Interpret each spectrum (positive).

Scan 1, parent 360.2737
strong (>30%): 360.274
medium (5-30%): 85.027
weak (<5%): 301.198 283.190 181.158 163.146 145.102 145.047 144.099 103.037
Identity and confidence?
Ion formula C19H38NO5+; adduct and structure open. Class: Fatty Acyls. Estimated probability 1.00. Retention 380 s.
Peak formulas, by exact mass: 360.274 C19H38NO5+ precursor | 301.198 C16H29O5+ (loss of C3H9N) | 283.190 C16H27O4+ (loss of C3H11NO) | 181.158 C12H21O+ | 163.146 C12H19+ | 85.027 C4H5O2+

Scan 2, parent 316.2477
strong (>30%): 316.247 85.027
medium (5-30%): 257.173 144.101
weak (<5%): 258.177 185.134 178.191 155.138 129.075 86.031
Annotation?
Lipid: CAR 10:0 (C17H33NO4, [M+H]+). Retention 380 s.
Peak formulas, by exact mass: 316.247 C17H34NO4+ precursor | 257.173 C14H25O4+ (loss of C3H9N) | 144.101 C7H14NO2+ | 85.027 C4H5O2+

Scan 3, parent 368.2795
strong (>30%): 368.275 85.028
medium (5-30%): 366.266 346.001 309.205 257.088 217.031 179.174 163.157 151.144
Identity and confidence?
acylcarnitine; CAR 14:2; C21H37NO4; [M+H]+. Retention 423 s.
Peak formulas, by exact mass: 368.275 C21H38NO4+ precursor | 309.205 C18H29O4+ (loss of C3H9N) | 85.028 C4H5O2+

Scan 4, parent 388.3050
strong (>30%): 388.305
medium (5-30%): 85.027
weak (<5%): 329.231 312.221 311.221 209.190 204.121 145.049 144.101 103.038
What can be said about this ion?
Fragments are those of a acylcarnitine. Mass fits CAR 14:0;O, C21H41NO5, as [M+H]+. Only the carbons, unsaturation and extra oxygens of the chain are known. Retention 427 s.
Peak formulas, by exact mass: 388.305 C21H42NO5+ precursor | 329.231 C18H33O5+ (loss of C3H9N) | 311.221 C18H31O4+ (loss of C3H11NO) | 204.121 C9H18NO4+ | 145.049 C6H9O4+ | 144.101 C7H14NO2+ | 103.038 C4H7O3+ | 85.027 C4H5O2+

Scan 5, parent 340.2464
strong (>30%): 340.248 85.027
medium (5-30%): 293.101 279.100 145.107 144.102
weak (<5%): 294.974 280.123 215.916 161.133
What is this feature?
Fragments are those of a acylcarnitine. Mass fits CAR 12:2, C19H33NO4, as [M+H]+. Double-bond position and branching are not determined. Retention 390 s.
Peak formulas, by exact mass: 340.248 C19H34NO4+ precursor | 144.102 C7H14NO2+ | 85.027 C4H5O2+

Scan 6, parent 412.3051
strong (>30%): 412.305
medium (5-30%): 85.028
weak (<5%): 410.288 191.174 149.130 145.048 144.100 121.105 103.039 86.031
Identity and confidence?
[M+H]+ of CAR 16:2;O, C23H41NO5 (rule-based lipid annotation). The places of the oxygens and of any double bond are not determined. Retention 424 s.
Peak formulas, by exact mass: 412.305 C23H42NO5+ precursor | 145.048 C6H9O4+ | 144.100 C7H14NO2+ | 103.039 C4H7O3+ | 85.028 C4H5O2+

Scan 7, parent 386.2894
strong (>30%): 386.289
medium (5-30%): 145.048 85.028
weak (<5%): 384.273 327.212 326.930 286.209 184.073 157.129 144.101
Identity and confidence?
Lipid: CAR 14:1;O (C21H39NO5, [M+H]+). The places of the oxygens and of any double bond are not determined. Retention 402 s.
Peak formulas, by exact mass: 386.289 C21H40NO5+ precursor | 145.048 C6H9O4+ | 144.101 C7H14NO2+ | 85.028 C4H5O2+

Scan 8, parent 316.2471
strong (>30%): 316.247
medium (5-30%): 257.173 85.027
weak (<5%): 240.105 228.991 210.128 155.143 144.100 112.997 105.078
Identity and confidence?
Lipid: CAR 10:0 (C17H33NO4, [M+H]+). Branching and the place of the chain on the backbone are not determined. Retention 383 s.
Peak formulas, by exact mass: 316.247 C17H34NO4+ precursor | 257.173 C14H25O4+ (loss of C3H9N) | 144.100 C7H14NO2+ | 85.027 C4H5O2+

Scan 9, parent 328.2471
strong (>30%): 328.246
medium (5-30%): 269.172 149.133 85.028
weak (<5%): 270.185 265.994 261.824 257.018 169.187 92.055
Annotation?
Ion formula C18H34NO4+; adduct and structure open. Estimated probability 0.98. Retention 380 s.
Peak formulas, by exact mass: 328.246 C18H34NO4+ precursor | 269.172 C15H25O4+ (loss of C3H9N) | 85.028 C4H5O2+

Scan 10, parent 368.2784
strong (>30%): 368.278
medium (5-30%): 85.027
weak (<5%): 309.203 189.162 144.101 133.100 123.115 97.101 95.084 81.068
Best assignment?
Lipid: CAR 14:2 (C21H37NO4, [M+H]+). Retention 428 s.
Peak formulas, by exact mass: 368.278 C21H38NO4+ precursor | 309.203 C18H29O4+ (loss of C3H9N) | 189.162 C14H21+ | 144.101 C7H14NO2+ | 133.100 C10H13+ | 97.101 C7H13+ | 95.084 C7H11+ | 85.027 C4H5O2+

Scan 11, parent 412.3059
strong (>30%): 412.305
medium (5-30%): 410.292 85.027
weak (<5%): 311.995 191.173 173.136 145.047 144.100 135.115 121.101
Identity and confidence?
Level 3: CAR 16:2;O | C23H41NO5 | [M+H]+. The places of the oxygens and of any double bond are not determined. Retention 425 s.
Peak formulas, by exact mass: 412.305 C23H42NO5+ precursor | 144.100 C7H14NO2+ | 121.101 C9H13+ | 85.027 C4H5O2+

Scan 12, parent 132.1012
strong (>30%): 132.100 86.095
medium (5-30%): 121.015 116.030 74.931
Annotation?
Ion C6H14NO2+, likely [M+H]+ of C6H13NO2; structure open. Class: Carboxylic acids and derivatives. Estimated probability 0.97. Retention 403 s.
Peak formulas, by exact mass: 132.100 C6H14NO2+ precursor | 86.095 C5H12N+ (loss of CH2O2)
Possible structures for C6H13NO2 [M+H]+ (probability): Isoleucine, CCC(C)C(N)C(=O)O (30%) | Leucine, CC(C)CC(N)C(=O)O (4%) | something else (66%)

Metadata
Organism: Mus musculus
Instrument: maXis
Dataset: CalTech murine model autism study
